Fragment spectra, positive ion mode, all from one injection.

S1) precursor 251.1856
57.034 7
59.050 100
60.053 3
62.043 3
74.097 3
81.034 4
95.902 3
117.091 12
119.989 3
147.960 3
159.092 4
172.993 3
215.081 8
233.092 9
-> C12H27O5+; most likely C12H26O5 as [M+H]+. No structure assigned. Eluted at 2.6 min.
Peak assignments: 117.091 C6H13O2+; 81.034 C5H5O+; 59.050 C3H7O+; 57.034 C3H5O+
Structure candidates for C12H26O5 [M+H]+, most likely first: Tetrapropylene glycol, CC(O)COC(C)COC(C)COC(C)CO, p=52%; CC(O)COC(C)COCC(C)OCC(C)O, p=5%; 1-[2-[2-(2-hydroxypropoxy)propoxy]propoxy]propan-2-ol, CC(O)COCC(C)OCC(C)OCC(C)O, p=5%; CC(O)COCC(C)OC(C)COCC(C)O, p=5%; other, p=33%

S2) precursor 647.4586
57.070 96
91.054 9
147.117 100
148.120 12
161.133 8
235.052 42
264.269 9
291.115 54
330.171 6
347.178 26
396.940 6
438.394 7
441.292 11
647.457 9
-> C42H64O3P+; most likely C42H63O3P as [M+H]+. No structure assigned. Class: Benzene and substituted derivatives. Eluted at 8.1 min.
Peak assignments: 647.457 C42H64O3P+ precursor; 347.178 C20H28O3P+; 291.115 C16H20O3P+; 235.052 C12H12O3P+; 161.133 C12H17+; 147.117 C11H15+; 91.054 C7H7+; 57.070 C4H9+
Structure candidates for C42H63O3P [M+H]+, most likely first: Irgafos 168, CC(C)(C)c1ccc(OP(Oc2ccc(C(C)(C)C)cc2C(C)(C)C)Oc2ccc(C(C)(C)C)cc2C(C)(C)C)c(C(C)(C)C)c1, p=30%; tris(3,5-ditert-butylphenyl) phosphite, CC(C)(C)c1cc(OP(Oc2cc(C(C)(C)C)cc(C(C)(C)C)c2)Oc2cc(C(C)(C)C)cc(C(C)(C)C)c2)cc(C(C)(C)C)c1, p=7%; other, p=63%

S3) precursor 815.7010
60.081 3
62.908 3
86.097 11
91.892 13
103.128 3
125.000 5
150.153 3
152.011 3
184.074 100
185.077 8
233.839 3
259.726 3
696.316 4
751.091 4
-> Level 3: SM 42:1;O2 | C47H95N2O6P | [M+H]+. Eluted at 5.3 min.
Peak assignments: 184.074 C5H15NO4P+; 125.000 C2H6O4P+; 86.097 C5H12N+

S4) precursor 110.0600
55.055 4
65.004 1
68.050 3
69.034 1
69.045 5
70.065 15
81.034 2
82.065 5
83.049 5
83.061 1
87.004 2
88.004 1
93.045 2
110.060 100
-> Ion formula C6H8NO+; adduct and structure open. Eluted at 6.9 min.
Peak assignments: 110.060 C6H8NO+ precursor; 83.049 C5H7O+ (loss of HCN); 82.065 C5H8N+ (loss of CO); 81.034 C5H5O+ (loss of CH3N); 69.034 C4H5O+ (loss of C2H3N); 68.050 C4H6N+ (loss of C2H2O); 55.055 C4H7+ (loss of C2HNO)

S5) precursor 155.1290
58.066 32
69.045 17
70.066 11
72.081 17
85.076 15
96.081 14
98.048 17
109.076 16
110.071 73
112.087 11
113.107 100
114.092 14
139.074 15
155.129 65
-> Ion formula C7H15N4+; adduct and structure open. Eluted at 8.1 min.
Peak assignments: 155.129 C7H15N4+ precursor; 113.107 C6H13N2+ (loss of CH2N2); 112.087 C5H10N3+ (loss of C2H5N); 110.071 C5H8N3+ (loss of C2H7N); 109.076 C6H9N2+ (loss of CH6N2); 96.081 C6H10N+ (loss of CH5N3); 85.076 C4H9N2+ (loss of C3H6N2); 72.081 C4H10N+ (loss of C3H5N3); 70.066 C4H8N+ (loss of C3H7N3); 69.045 C3H5N2+ (loss of C4H10N2); 58.066 C3H8N+ (loss of C4H7N3)

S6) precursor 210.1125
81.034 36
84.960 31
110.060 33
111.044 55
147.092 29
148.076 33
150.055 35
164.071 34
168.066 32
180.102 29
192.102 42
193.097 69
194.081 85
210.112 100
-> Ion formula C11H16NO3+; adduct and structure open. Eluted at 1.1 min.
Peak assignments: 210.112 C11H16NO3+ precursor; 194.081 C10H12NO3+ (loss of CH4); 192.102 C11H14NO2+ (loss of H2O); 180.102 C10H14NO2+ (loss of CH2O); 168.066 C8H10NO3+ (loss of C3H6); 164.071 C9H10NO2+ (loss of C2H6O); 150.055 C8H8NO2+ (loss of C3H8O); 148.076 C9H10NO+ (loss of C2H6O2); 111.044 C6H7O2+ (loss of C5H9NO); 110.060 C6H8NO+; 81.034 C5H5O+
Structure candidates for C11H15NO3 [M+H]+, most likely first: Propoxur, CNC(=O)Oc1ccccc1OC(C)C, p=16%; other, p=84%

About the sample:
Acquired on: Q Exactive
Run type: blank
Method: no injection blank
Keywords: Human milk, Breastmilk
